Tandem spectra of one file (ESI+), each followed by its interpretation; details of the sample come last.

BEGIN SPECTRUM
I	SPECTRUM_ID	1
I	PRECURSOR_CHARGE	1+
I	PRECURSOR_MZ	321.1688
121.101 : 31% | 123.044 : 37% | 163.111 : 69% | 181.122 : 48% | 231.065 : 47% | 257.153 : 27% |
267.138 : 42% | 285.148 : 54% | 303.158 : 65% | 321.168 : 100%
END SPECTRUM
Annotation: Ion C18H25O5+, likely [M+H]+ of C18H24O5; structure open. (p = 0.94). Elutes at 233 s.
Peaks: 321.168: C18H25O5+ (precursor) | 303.158: C18H23O4+ (H2O lost) | 285.148: C18H21O3+ (2 H2O lost) | 267.138: C18H19O2+ (3 H2O lost) | 257.153: C17H21O2+ (CH2O2 + H2O lost) | 181.122: C11H17O2+ (C7H8O3 lost) | 163.111: C11H15O+ (C7H10O4 lost) | 123.044: C7H7O2+ (C11H18O3 lost)
Ranked candidates for C18H24O5 [M+H]+: CC12CCC3C(CCC4(O)C(O)C(=O)C=CC34O)C1CCC2=O (0.04) | Tricycloalternarene L, CC(CCC(=O)O)C1=CCC2(C)OC3=C(CC12)C(=O)CCC3O (0.03) | Tricycloalternarene a, CC(CCC(=O)O)C1=CCC2(C)OC3=C(CC12)C(=O)C(O)CC3 (0.03) | not listed (0.90)

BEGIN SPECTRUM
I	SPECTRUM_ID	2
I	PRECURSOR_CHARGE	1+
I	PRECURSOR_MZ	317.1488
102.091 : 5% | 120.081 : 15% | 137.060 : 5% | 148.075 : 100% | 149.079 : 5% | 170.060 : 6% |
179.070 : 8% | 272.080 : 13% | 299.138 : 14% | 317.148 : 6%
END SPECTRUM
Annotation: Ion formula probably C17H21N2O4+. (p = 0.81). Elutes at 233 s.
Peaks: 317.148: C17H21N2O4+ (precursor) | 299.138: C17H19N2O3+ (H2O lost) | 179.070: C10H11O3+ (C7H10N2O lost) | 170.060: C11H8NO+ (C6H13NO3 lost) | 148.075: C9H10NO+ (C8H11NO3 lost) | 137.060: C8H9O2+ (C9H12N2O2 lost) | 120.081: C8H10N+ (C9H11NO4 lost) | 102.091: C5H12NO+

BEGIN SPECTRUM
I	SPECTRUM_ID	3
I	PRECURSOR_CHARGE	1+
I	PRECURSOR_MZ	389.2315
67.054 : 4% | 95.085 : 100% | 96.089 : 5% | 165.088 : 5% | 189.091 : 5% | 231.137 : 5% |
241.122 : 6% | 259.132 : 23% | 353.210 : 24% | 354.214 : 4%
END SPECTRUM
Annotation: Ion formula C23H33O5+; adduct and structure open. (p = 0.99). Elutes at 232 s.
Peaks: 353.210: C23H29O3+ (2 H2O lost) | 259.132: C16H19O3+ (C7H14O2 lost) | 241.122: C16H17O2+ (C7H16O3 lost) | 231.137: C15H19O2+ (C8H14O3 lost) | 189.091: C12H13O2+ | 95.085: C7H11+ | 67.054: C5H7+

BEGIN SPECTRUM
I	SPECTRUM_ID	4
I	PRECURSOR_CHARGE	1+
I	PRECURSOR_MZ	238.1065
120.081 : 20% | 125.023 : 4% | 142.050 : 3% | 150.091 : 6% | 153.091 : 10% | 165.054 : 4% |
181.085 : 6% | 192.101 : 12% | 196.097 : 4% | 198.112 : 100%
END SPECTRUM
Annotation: Ion C12H16NO4+, likely [M+H]+ of C12H15NO4; structure open. Likely class: Carboxylic acids and derivatives. (p = 0.96). Elutes at 185 s.
Peaks: 192.101: C11H14NO2+ (CH2O2 lost) | 181.085: C10H13O3+ (C2H3NO lost) | 165.054: C9H9O3+ (C3H7NO lost) | 153.091: C9H13O2+ (C3H3NO2 lost) | 150.091: C9H12NO+ (C3H4O3 lost) | 120.081: C8H10N+ (C4H6O4 lost)

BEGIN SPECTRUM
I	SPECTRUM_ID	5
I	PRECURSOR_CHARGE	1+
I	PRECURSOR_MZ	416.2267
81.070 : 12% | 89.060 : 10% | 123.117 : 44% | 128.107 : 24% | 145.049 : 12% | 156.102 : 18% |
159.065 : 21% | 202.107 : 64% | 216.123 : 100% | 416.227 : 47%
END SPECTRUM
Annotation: Ion C20H34NO8+, likely [M+H]+ of C20H33NO8; structure open. (p = 0.93). Elutes at 173 s.
Peaks: 416.227: C20H34NO8+ (precursor) | 216.123: C10H18NO4+ | 202.107: C9H16NO4+ | 159.065: C7H11O4+ | 156.102: C8H14NO2+ | 145.049: C6H9O4+ | 128.107: C7H14NO+ | 123.117: C9H15+ | 89.060: C4H9O2+ | 81.070: C6H9+

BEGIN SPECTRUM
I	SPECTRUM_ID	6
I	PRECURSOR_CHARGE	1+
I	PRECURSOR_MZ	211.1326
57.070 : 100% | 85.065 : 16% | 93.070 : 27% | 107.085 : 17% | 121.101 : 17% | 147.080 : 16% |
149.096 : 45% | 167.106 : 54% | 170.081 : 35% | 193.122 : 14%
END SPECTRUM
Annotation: Ion formula C12H19O3+; adduct and structure open. (p = 1.00). Elutes at 226 s.
Peaks: 193.122: C12H17O2+ (H2O lost) | 167.106: C10H15O2+ (C2H4O lost) | 149.096: C10H13O+ (C2H6O2 lost) | 147.080: C10H11O+ (C2H8O2 lost) | 107.085: C8H11+ (C4H8O3 lost) | 93.070: C7H9+ (C5H10O3 lost) | 85.065: C5H9O+ (C7H10O2 lost) | 57.070: C4H9+ (C8H10O3 lost)

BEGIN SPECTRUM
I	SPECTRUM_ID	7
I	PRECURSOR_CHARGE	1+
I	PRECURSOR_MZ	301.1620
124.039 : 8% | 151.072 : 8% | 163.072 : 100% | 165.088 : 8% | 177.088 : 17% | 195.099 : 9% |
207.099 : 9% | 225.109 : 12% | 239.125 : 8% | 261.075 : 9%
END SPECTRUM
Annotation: Ion C11H21N6O4+, likely [M+H]+ of C11H20N6O4; structure open. (p = 0.91). Elutes at 220 s.
Peaks: 239.125: C9H15N6O2+ (C2H6O2 lost) | 225.109: C8H13N6O2+ (C3H8O2 lost) | 207.099: C8H11N6O+ (C3H10O3 lost) | 195.099: C7H11N6O+ (C4H10O3 lost) | 165.088: C6H9N6+ (C5H12O4 lost) | 163.072: C6H7N6+ (C5H14O4 lost) | 124.039: C6H6NO2+ (C5H15N5O2 lost)
Ranked candidates: COCNc1nc(N(CO)COC)nc(N(CO)COC)n1 as [M+H-H2O]+ (0.18) | COCNc1nc(NC(C)=O)nc(N(COC)COC)n1 as [M+H]+ (0.07) | COCN(CO)c1nc(NCO)nc(N(COC)COC)n1 as [M+H-H2O]+ (0.06) | COCNc1nc(N(C)COC)nc(N(C=O)COC)n1 as [M+H]+ (0.04) | not listed (0.65)

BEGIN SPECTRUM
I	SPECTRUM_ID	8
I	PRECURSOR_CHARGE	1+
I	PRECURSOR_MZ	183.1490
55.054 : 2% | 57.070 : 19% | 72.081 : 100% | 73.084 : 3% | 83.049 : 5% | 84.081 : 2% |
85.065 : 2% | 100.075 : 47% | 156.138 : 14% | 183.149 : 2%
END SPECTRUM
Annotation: Ion formula C10H19N2O+; adduct and structure open. (p = 1.00). Elutes at 214 s.
Peaks: 183.149: C10H19N2O+ (precursor) | 156.138: C9H18NO+ (HCN lost) | 100.075: C5H10NO+ (C5H9N lost) | 83.049: C5H7O+ (C5H12N2 lost) | 72.081: C4H10N+ (C6H9NO lost) | 57.070: C4H9+ (C6H10N2O lost)

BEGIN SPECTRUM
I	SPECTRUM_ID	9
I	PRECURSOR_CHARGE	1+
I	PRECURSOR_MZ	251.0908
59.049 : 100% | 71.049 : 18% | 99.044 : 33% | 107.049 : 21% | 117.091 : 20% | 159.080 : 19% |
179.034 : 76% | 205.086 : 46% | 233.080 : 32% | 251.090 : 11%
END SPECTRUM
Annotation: Ion C13H15O5+, likely [M+H]+ of C13H14O5; structure open. (p = 0.85). Elutes at 191 s.
Peaks: 251.090: C13H15O5+ (precursor) | 233.080: C13H13O4+ (H2O lost) | 205.086: C12H13O3+ (CH2O2 lost) | 179.034: C9H7O4+ (C4H8O lost) | 159.080: C11H11O+ (C2H4O4 lost) | 107.049: C7H7O+ (C6H8O4 lost) | 99.044: C5H7O2+ (C8H8O3 lost) | 71.049: C4H7O+ (C9H8O4 lost) | 59.049: C3H7O+ (C10H8O4 lost)

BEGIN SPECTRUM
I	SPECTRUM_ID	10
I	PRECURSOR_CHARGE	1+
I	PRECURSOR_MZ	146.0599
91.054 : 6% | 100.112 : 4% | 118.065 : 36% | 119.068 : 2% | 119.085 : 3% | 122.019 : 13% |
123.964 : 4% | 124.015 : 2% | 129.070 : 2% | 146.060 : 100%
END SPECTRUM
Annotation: Ion formula C9H8NO+; adduct and structure open. Likely class: Indoles and derivatives. May be an in-source fragment. (p = 1.00). Elutes at 206 s.
Peaks: 146.060: C9H8NO+ (precursor) | 118.065: C8H8N+ (CO lost) | 91.054: C7H7+ (C2HNO lost)

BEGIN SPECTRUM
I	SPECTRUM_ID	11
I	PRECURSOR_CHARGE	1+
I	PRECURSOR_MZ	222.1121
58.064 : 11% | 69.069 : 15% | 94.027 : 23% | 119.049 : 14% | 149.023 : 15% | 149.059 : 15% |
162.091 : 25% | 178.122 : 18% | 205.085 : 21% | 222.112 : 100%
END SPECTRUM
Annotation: Ion formula C12H16NO3+; adduct and structure open. (p = 0.99). Elutes at 210 s.
Peaks: 222.112: C12H16NO3+ (precursor) | 205.085: C12H13O3+ (NH3 lost) | 178.122: C11H16NO+ (CO2 lost) | 162.091: C10H12NO+ (C2H4O2 lost) | 149.059: C9H9O2+ (C3H7NO lost) | 149.023: C8H5O3+ (C4H11N lost) | 119.049: C8H7O+ (C4H9NO2 lost) | 69.069: C5H9+ (C7H7NO3 lost) | 58.064: C3H8N+ (C9H8O3 lost)

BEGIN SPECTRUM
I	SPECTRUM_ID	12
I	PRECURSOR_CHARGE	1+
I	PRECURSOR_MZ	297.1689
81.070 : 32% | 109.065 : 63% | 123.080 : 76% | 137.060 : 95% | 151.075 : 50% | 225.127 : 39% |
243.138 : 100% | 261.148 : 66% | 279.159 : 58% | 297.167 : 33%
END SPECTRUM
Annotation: Ion formula C16H25O5+; adduct and structure open. (p = 1.00). Elutes at 225 s.
Peaks: 297.167: C16H25O5+ (precursor) | 279.159: C16H23O4+ (H2O lost) | 261.148: C16H21O3+ (2 H2O lost) | 243.138: C16H19O2+ (3 H2O lost) | 225.127: C16H17O+ (H8O4 lost) | 151.075: C9H11O2+ (C7H14O3 lost) | 137.060: C8H9O2+ (C8H16O3 lost) | 123.080: C8H11O+ (C8H14O4 lost) | 109.065: C7H9O+ (C9H16O4 lost) | 81.070: C6H9+

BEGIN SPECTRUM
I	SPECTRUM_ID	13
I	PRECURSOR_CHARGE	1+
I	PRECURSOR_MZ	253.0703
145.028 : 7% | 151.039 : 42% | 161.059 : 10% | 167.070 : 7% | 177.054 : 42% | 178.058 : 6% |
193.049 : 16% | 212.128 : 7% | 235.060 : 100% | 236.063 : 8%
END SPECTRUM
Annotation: Ion C12H13O6+, likely [M+H]+ of C12H12O6; structure open. (p = 0.91). Elutes at 171 s.
Peaks: 235.060: C12H11O5+ (H2O lost) | 193.049: C10H9O4+ (C2H4O2 lost) | 177.054: C10H9O3+ (C2H4O3 lost) | 167.070: C9H11O3+ (C3H2O3 lost) | 161.059: C10H9O2+ (C2H4O4 lost) | 151.039: C8H7O3+ (C4H6O3 lost) | 145.028: C9H5O2+ (C3H8O4 lost)

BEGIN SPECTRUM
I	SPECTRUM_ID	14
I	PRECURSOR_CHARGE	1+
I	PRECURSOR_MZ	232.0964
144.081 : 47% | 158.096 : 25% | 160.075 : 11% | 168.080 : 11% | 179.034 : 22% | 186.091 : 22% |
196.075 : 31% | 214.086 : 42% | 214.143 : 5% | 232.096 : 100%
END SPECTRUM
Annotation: Ion C13H14NO3+, likely [M+H]+ of C13H13NO3; structure open. (p = 0.84). Elutes at 189 s.
Peaks: 232.096: C13H14NO3+ (precursor) | 214.086: C13H12NO2+ (H2O lost) | 196.075: C13H10NO+ (2 H2O lost) | 186.091: C12H12NO+ (CH2O2 lost) | 168.080: C12H10N+ (CH2O2 + H2O lost) | 160.075: C10H10NO+ (C3H4O2 lost) | 158.096: C11H12N+ (C2H2O3 lost) | 144.081: C10H10N+ (C3H4O3 lost)
Ranked candidates for C13H13NO3 [M+H]+: 5-(1H-indol-3-yl)-2-oxopentanoic acid, O=C(O)C(=O)CCCc1c[nH]c2ccccc12 (0.19) | not listed (0.81)

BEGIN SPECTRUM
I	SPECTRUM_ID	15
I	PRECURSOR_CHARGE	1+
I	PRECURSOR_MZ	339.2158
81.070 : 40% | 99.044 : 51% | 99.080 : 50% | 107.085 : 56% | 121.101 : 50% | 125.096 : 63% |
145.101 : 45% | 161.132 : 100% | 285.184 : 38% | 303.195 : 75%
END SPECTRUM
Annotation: Ion formula C19H31O5+; adduct and structure open. (p = 1.00). Elutes at 223 s.
Peaks: 303.195: C19H27O3+ (2 H2O lost) | 285.184: C19H25O2+ (3 H2O lost) | 161.132: C12H17+ (C7H14O5 lost) | 145.101: C11H13+ (C8H18O5 lost) | 125.096: C8H13O+ | 107.085: C8H11+ | 99.080: C6H11O+ | 99.044: C5H7O2+ | 81.070: C6H9+

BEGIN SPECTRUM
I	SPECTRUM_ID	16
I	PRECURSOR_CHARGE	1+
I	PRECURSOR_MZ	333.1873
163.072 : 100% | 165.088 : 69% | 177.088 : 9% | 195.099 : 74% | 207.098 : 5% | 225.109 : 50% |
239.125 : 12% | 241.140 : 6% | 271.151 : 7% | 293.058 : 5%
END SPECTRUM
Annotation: Ion C12H25N6O5+, likely [M+H]+ of C12H24N6O5; structure open. (p = 0.97). Elutes at 200 s.
Peaks: 271.151: C10H19N6O3+ (C2H6O2 lost) | 241.140: C9H17N6O2+ (C3H8O3 lost) | 239.125: C9H15N6O2+ (C3H10O3 lost) | 177.088: C7H9N6+ (C5H16O5 lost) | 165.088: C6H9N6+ (C6H16O5 lost) | 163.072: C6H7N6+ (C6H18O5 lost)
Ranked candidates for C12H24N6O5 [M+H]+: COCN(COC)c1nc(NCO)nc(N(COC)COC)n1 (0.47) | COCNc1nc(N(CO)COC)nc(N(COC)COC)n1 (0.30) | not listed (0.23)

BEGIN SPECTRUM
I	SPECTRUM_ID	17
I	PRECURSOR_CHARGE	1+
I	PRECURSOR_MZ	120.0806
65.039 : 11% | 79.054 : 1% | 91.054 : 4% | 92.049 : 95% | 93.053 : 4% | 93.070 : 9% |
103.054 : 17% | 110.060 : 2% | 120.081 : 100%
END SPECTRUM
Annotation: Ion formula C8H10N+; adduct and structure open. (p = 1.00). Elutes at 170 s.
Peaks: 120.081: C8H10N+ (precursor) | 103.054: C8H7+ (NH3 lost) | 93.070: C7H9+ (HCN lost) | 92.049: C6H6N+ (C2H4 lost) | 65.039: C5H5+ (C3H5N lost)

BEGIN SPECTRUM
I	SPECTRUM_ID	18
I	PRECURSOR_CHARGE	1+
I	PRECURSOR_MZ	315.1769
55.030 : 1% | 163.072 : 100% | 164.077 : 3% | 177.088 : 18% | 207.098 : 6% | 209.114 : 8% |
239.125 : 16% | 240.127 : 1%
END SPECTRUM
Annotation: Ion formula C12H23N6O4+; adduct and structure open. This ion alone may not settle the call. (p = 0.96). Elutes at 225 s.
Peaks: 239.125: C9H15N6O2+ (C3H8O2 lost) | 209.114: C8H13N6O+ (C4H10O3 lost) | 163.072: C6H7N6+ (C6H16O4 lost)

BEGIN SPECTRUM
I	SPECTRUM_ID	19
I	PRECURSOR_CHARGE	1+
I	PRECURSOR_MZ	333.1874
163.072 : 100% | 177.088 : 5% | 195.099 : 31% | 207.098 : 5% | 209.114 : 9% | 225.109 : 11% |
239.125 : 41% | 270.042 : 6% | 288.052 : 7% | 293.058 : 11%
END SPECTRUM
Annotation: Ion C12H25N6O5+, likely [M+H]+ of C12H24N6O5; structure open. (p = 0.94). Elutes at 226 s.
Peaks: 239.125: C9H15N6O2+ (C3H10O3 lost) | 177.088: C7H9N6+ (C5H16O5 lost) | 163.072: C6H7N6+ (C6H18O5 lost)
Ranked candidates for C12H24N6O5 [M+H]+: COCN(COC)c1nc(NCO)nc(N(COC)COC)n1 (0.47) | COCNc1nc(N(CO)COC)nc(N(COC)COC)n1 (0.30) | not listed (0.23)

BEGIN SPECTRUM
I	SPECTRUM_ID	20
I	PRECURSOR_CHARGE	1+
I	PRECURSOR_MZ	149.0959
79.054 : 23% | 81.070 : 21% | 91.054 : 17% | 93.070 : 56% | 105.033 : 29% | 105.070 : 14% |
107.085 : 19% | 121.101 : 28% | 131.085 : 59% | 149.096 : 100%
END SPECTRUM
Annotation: Ion formula C10H13O+; adduct and structure open. (p = 1.00). Elutes at 219 s.
Peaks: 149.096: C10H13O+ (precursor) | 131.085: C10H11+ (H2O lost) | 107.085: C8H11+ (C2H2O lost) | 105.070: C8H9+ (C2H4O lost) | 105.033: C7H5O+ (C3H8 lost) | 93.070: C7H9+ (C3H4O lost) | 91.054: C7H7+ (C3H6O lost) | 81.070: C6H9+ (C4H4O lost) | 79.054: C6H7+ (C4H6O lost)

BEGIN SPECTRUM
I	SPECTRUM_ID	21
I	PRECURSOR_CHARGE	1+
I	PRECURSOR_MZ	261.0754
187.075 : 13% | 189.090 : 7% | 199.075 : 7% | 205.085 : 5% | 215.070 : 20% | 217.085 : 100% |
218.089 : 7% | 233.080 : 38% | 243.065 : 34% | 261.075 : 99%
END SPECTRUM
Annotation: Ion formula C14H13O5+; adduct and structure open. (p = 1.00). Elutes at 212 s.
Peaks: 261.075: C14H13O5+ (precursor) | 243.065: C14H11O4+ (H2O lost) | 233.080: C13H13O4+ (CO lost) | 217.085: C13H13O3+ (CO2 lost) | 215.070: C13H11O3+ (CH2O2 lost) | 205.085: C12H13O3+ (C2O2 lost) | 199.075: C13H11O2+ (CH2O3 lost) | 189.090: C12H13O2+ (C2O3 lost) | 187.075: C12H11O2+ (C2H2O3 lost)

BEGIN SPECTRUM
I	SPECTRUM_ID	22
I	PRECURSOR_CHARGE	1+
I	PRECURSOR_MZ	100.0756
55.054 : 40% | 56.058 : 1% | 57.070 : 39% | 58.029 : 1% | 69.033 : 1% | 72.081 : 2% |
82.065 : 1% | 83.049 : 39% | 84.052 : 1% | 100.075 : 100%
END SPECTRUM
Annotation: Ion formula C5H10NO+; adduct and structure open. (p = 1.00). Elutes at 213 s.
Peaks: 100.075: C5H10NO+ (precursor) | 83.049: C5H7O+ (NH3 lost) | 72.081: C4H10N+ (CO lost) | 57.070: C4H9+ (HNCO lost) | 55.054: C4H7+ (CH3NO lost)

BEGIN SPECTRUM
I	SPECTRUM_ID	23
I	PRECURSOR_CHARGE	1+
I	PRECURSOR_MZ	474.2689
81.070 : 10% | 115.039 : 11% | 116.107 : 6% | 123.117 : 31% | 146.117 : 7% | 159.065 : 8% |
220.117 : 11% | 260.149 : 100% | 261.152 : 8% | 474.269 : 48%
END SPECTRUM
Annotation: Ion C23H40NO9+, likely [M+H]+ of C23H39NO9; structure open. Likely class: Carboxylic acids and derivatives. (p = 0.94). Elutes at 221 s.
Peaks: 474.269: C23H40NO9+ (precursor) | 260.149: C12H22NO5+ | 220.117: C9H18NO5+ | 159.065: C7H11O4+ | 146.117: C7H16NO2+ | 123.117: C9H15+ | 116.107: C6H14NO+ | 115.039: C5H7O3+ | 81.070: C6H9+
Ranked candidates for C23H39NO9 [M+H]+: COC(=O)CCC(=O)OCCOCCN1C(C)(C)CC(OC(=O)CCC(=O)OC)CC1(C)C (in silico) (0.22) | not listed (0.78)

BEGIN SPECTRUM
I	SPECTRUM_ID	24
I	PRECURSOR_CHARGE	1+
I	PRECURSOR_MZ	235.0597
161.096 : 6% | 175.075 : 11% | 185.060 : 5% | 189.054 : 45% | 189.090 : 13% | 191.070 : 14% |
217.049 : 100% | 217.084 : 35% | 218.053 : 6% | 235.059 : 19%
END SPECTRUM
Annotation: Ion C12H11O5+, likely [M+H]+ of C12H10O5; structure open. (p = 0.92). Elutes at 179 s.
Peaks: 235.059: C12H11O5+ (precursor) | 217.049: C12H9O4+ (H2O lost) | 191.070: C11H11O3+ (CO2 lost) | 189.054: C11H9O3+ (CH2O2 lost)
Ranked candidates for C12H10O5 [M+H]+: Cc1cc(=O)c2c(CC(=O)O)cc(O)cc2o1 (0.12) | Anhydrobrazilic Acid, COc1ccc2c(=O)c(CC(=O)O)coc2c1 (0.08) | 6-acetyl-5,7-dihydroxy-2-methylchromen-4-one, CC(=O)c1c(O)cc2oc(C)cc(=O)c2c1O (0.04) | not listed (0.76)

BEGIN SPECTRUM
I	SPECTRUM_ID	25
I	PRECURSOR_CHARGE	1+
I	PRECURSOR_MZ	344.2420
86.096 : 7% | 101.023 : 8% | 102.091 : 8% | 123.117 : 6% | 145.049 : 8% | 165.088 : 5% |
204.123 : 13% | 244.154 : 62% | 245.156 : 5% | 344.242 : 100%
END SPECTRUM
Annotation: Ion C18H34NO5+, likely [M+H]+ of C18H33NO5; structure open. Likely class: Fatty Acyls. (p = 0.95). Elutes at 192 s.
Peaks: 344.242: C18H34NO5+ (precursor) | 244.154: C12H22NO4+ (C6H12O lost) | 204.123: C9H18NO4+ (C9H16O lost) | 145.049: C6H9O4+ (C12H25NO lost) | 123.117: C9H15+ | 102.091: C5H12NO+ | 101.023: C4H5O3+ | 86.096: C5H12N+
Ranked candidates for C18H33NO5 [M+H]+: CC(C)OC(=O)CCC(=O)OCCN1C(C)(C)CC(O)CC1(C)C (in silico) (0.08) | COC(C)C(=O)CCC(=O)OCCN1C(C)(C)CC(O)CC1(C)C (0.06) | CCCOC(=O)CCC(=O)OCCN1C(C)(C)CC(O)CC1(C)C (in silico) (0.04) | not listed (0.82)

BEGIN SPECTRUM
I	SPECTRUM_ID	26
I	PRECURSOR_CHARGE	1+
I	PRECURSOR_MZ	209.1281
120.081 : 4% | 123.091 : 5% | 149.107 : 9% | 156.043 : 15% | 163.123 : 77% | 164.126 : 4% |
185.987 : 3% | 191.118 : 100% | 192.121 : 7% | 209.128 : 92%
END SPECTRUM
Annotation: Ion formula C11H17N2O2+; adduct and structure open. (p = 0.99). Elutes at 182 s.
Peaks: 209.128: C11H17N2O2+ (precursor) | 191.118: C11H15N2O+ (H2O lost) | 163.123: C10H15N2+ (CH2O2 lost) | 149.107: C9H13N2+ (C2H4O2 lost) | 123.091: C7H11N2+ (C4H6O2 lost)

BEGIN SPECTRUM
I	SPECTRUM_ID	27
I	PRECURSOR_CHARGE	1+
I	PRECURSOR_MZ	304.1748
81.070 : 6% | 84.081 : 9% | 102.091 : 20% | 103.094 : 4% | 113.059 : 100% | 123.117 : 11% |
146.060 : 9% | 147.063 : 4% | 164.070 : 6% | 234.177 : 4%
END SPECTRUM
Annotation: Ion formula C14H26NO6+; adduct and structure open. Likely class: Carboxylic acids and derivatives. (p = 0.95). Elutes at 206 s.
Peaks: 164.070: C9H10NO2+ (C5H16O4 lost) | 146.060: C9H8NO+ (C5H18O5 lost) | 123.117: C9H15+ (C5H11NO6 lost) | 113.059: C6H9O2+ (C8H17NO4 lost) | 102.091: C5H12NO+ | 84.081: C5H10N+ | 81.070: C6H9+
Ranked candidates for C14H22O6 [M+NH4]+: C=C(C)C(=O)OCCOCCOCCOC(=O)C(=C)C (0.30) | C=C(C)COC(=O)COC(C)OCC(=O)OCC(=C)C (0.03) | not listed (0.67)

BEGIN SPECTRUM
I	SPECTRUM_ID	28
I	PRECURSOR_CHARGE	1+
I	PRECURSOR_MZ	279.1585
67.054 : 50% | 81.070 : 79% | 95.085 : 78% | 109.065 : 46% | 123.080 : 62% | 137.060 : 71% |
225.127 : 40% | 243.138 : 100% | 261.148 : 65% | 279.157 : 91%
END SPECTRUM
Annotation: Level 4: C16H23O4+. Elutes at 226 s.
Peaks: 279.157: C16H23O4+ (precursor) | 261.148: C16H21O3+ (H2O lost) | 243.138: C16H19O2+ (2 H2O lost) | 225.127: C16H17O+ (3 H2O lost) | 137.060: C8H9O2+ (C8H14O2 lost) | 123.080: C8H11O+ (C8H12O3 lost) | 109.065: C7H9O+ (C9H14O3 lost) | 95.085: C7H11+ (C9H12O4 lost) | 81.070: C6H9+ (C10H14O4 lost) | 67.054: C5H7+

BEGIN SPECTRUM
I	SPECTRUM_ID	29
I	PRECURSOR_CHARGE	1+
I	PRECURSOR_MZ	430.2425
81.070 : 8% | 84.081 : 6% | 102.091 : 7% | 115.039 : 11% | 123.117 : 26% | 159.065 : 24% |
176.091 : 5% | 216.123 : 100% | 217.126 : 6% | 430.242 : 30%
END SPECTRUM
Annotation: Ion formula C21H36NO8+; adduct and structure open. Likely class: Carboxylic acids and derivatives. (p = 0.99). Elutes at 202 s.
Peaks: 430.242: C21H36NO8+ (precursor) | 216.123: C10H18NO4+ | 176.091: C7H14NO4+ | 159.065: C7H11O4+ | 123.117: C9H15+ | 115.039: C5H7O3+ | 102.091: C5H12NO+ | 84.081: C5H10N+ | 81.070: C6H9+

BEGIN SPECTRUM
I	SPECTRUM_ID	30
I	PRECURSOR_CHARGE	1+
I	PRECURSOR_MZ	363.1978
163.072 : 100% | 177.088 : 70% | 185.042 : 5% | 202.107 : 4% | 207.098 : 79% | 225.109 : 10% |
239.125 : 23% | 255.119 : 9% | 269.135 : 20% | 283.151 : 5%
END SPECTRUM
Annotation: Ion C13H27N6O6+, likely [M+H]+ of C13H26N6O6; structure open. Likely class: Organonitrogen compounds. (p = 0.93). Elutes at 203 s.
Peaks: 283.151: C11H19N6O3+ (C2H8O3 lost) | 269.135: C10H17N6O3+ (C3H10O3 lost) | 202.107: C9H16NO4+ (C4H11N5O2 lost) | 177.088: C7H9N6+ (C6H18O6 lost) | 163.072: C6H7N6+
Ranked candidates for C13H26N6O6 [M+H]+: COCN(CO)c1nc(N(CO)COC)nc(N(COC)COC)n1 (0.46) | COCN(COC)c1nc(N(CO)CO)nc(N(COC)COC)n1 (0.23) | not listed (0.31)

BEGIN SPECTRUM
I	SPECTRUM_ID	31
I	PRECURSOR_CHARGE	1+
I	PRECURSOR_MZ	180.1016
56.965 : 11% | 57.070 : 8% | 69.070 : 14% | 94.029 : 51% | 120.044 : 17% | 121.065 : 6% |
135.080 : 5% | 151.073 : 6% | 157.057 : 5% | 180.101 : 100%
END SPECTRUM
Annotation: Ion formula C10H14NO2+; adduct and structure open. (p = 0.99). Elutes at 174 s.
Peaks: 180.101: C10H14NO2+ (precursor) | 135.080: C9H11O+ (CH3NO lost) | 121.065: C8H9O+ (C2H5NO lost) | 120.044: C7H6NO+ (C3H8O lost) | 94.029: C5H4NO+ (C5H10O lost) | 69.070: C5H9+ (C5H5NO2 lost) | 57.070: C4H9+ (C6H5NO2 lost)

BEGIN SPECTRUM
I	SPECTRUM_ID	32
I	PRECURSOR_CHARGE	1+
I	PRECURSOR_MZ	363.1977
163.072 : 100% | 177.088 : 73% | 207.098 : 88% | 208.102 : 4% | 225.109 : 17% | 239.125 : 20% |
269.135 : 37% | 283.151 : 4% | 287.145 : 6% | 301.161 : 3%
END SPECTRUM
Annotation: Ion C13H27N6O6+, likely [M+H]+ of C13H26N6O6; structure open. Likely class: Organonitrogen compounds. (p = 0.94). Elutes at 229 s.
Peaks: 287.145: C10H19N6O4+ (C3H8O2 lost) | 283.151: C11H19N6O3+ (C2H8O3 lost) | 269.135: C10H17N6O3+ (C3H10O3 lost) | 177.088: C7H9N6+ (C6H18O6 lost) | 163.072: C6H7N6+
Ranked candidates for C13H26N6O6 [M+H]+: COCN(CO)c1nc(N(CO)COC)nc(N(COC)COC)n1 (0.46) | COCN(COC)c1nc(N(CO)CO)nc(N(COC)COC)n1 (0.23) | not listed (0.31)

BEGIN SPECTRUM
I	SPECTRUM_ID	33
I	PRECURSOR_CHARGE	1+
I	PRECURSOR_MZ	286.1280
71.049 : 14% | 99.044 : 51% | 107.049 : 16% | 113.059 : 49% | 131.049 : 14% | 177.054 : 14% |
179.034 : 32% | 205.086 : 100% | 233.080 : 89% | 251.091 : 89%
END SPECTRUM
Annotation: Ion C13H20NO6+, likely [M+NH4]+ of C13H16O6; structure open. (p = 0.99). Elutes at 184 s.
Peaks: 251.091: C13H15O5+ (H2O + NH3 lost) | 233.080: C13H13O4+ (2 H2O + NH3 lost) | 205.086: C12H13O3+ (CH7NO3 lost) | 177.054: C10H9O3+ (C3H11NO3 lost) | 131.049: C9H7O+ (C4H13NO5 lost) | 113.059: C6H9O2+ (C7H11NO4 lost) | 107.049: C7H7O+ (C6H13NO5 lost) | 99.044: C5H7O2+ (C8H13NO4 lost) | 71.049: C4H7O+

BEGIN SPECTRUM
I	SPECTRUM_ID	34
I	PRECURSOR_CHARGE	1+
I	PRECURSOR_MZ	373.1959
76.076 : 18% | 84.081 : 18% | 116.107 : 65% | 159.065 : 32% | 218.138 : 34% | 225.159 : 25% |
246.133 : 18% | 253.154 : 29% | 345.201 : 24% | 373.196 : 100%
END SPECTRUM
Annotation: Ion C17H29N2O7+, likely [M+H]+ of C17H28N2O7; structure open. (p = 0.81). Elutes at 187 s.
Peaks: 373.196: C17H29N2O7+ (precursor) | 345.201: C16H29N2O6+ (CO lost) | 253.154: C13H21N2O3+ (C4H8O4 lost) | 246.133: C11H20NO5+ (C6H9NO2 lost) | 225.159: C12H21N2O2+ (C5H8O5 lost) | 218.138: C10H20NO4+ (C7H9NO3 lost) | 159.065: C7H11O4+ | 116.107: C6H14NO+ | 84.081: C5H10N+ | 76.076: C3H10NO+

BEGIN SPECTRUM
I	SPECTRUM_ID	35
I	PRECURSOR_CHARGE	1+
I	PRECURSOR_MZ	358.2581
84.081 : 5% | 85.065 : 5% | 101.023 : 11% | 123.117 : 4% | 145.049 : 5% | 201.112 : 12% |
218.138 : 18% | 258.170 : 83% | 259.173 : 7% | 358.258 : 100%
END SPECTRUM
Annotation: Ion C19H36NO5+, likely [M+H]+ of C19H35NO5; structure open. (p = 0.99). Elutes at 223 s.
Peaks: 358.258: C19H36NO5+ (precursor) | 258.170: C13H24NO4+ (C6H12O lost) | 218.138: C10H20NO4+ (C9H16O lost) | 201.112: C10H17O4+ (C9H19NO lost) | 145.049: C6H9O4+ | 123.117: C9H15+ | 101.023: C4H5O3+ | 85.065: C5H9O+ | 84.081: C5H10N+
Ranked candidates for C19H35NO5 [M+H]+: CCCCOC(=O)CCC(=O)OCCN1C(C)(C)CC(O)CC1(C)C (in silico) (0.20) | CC(C)COC(=O)CCC(=O)OCCN1C(C)(C)CC(O)CC1(C)C (in silico) (0.03) | not listed (0.77)

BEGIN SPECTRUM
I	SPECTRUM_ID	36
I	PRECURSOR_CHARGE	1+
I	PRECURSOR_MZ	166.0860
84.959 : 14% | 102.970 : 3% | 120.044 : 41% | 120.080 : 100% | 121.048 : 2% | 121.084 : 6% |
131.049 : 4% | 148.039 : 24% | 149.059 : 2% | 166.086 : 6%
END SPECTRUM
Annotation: Ion formula C9H12NO2+; adduct and structure open. (p = 1.00). Elutes at 172 s.
Peaks: 166.086: C9H12NO2+ (precursor) | 120.080: C8H10N+ (CH2O2 lost) | 120.044: C7H6NO+ (C2H6O lost)

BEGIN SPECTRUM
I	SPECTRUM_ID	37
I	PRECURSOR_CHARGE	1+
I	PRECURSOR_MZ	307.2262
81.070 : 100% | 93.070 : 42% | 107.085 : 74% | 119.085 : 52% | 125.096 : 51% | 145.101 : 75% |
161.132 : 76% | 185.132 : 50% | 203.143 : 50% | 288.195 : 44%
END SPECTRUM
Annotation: Ion formula C19H31O3+; adduct and structure open. (p = 1.00). Elutes at 219 s.
Peaks: 203.143: C14H19O+ (C5H12O2 lost) | 161.132: C12H17+ (C7H14O3 lost) | 145.101: C11H13+ (C8H18O3 lost) | 125.096: C8H13O+ (C11H18O2 lost) | 119.085: C9H11+ (C10H20O3 lost) | 107.085: C8H11+ | 93.070: C7H9+ | 81.070: C6H9+

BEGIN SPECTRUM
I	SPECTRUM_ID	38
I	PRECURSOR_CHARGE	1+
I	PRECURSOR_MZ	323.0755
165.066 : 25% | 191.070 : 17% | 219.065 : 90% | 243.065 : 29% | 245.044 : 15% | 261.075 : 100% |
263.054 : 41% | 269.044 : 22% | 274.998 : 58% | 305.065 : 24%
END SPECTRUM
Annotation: Ion C15H15O8+, likely [M+H]+ of C15H14O8; structure open. (p = 0.97). Elutes at 214 s.
Peaks: 305.065: C15H13O7+ (H2O lost) | 269.044: C15H9O5+ (3 H2O lost) | 263.054: C13H11O6+ (C2H4O2 lost) | 261.075: C14H13O5+ (CH2O3 lost) | 245.044: C13H9O5+ (C2H6O3 lost) | 243.065: C14H11O4+ (CH4O4 lost) | 219.065: C12H11O4+ (C3H4O4 lost) | 191.070: C11H11O3+ (C4H4O5 lost)
Ranked candidates for C15H14O8 [M+H]+: COc1cc(O)c(C(=O)O)c(C2=CC(=O)OC2(C)CC(=O)O)c1 (0.32) | COc1cc(O)c2c(c1)C1(CC(=O)O)OC(=O)CC1(C)OC2=O (0.08) | COc1cc(O)c2c(c1)C(=CC(=O)O)C(C)(CC(=O)O)OC2=O (0.06) | not listed (0.54)

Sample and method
Sample origin: Alternaria
Instrument: Q Exactive
Sample: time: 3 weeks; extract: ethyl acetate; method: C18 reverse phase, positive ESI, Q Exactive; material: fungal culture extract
Project: Chemical and Genetic Fungal Diversity
Keywords: LCMS, ALTERNARIA
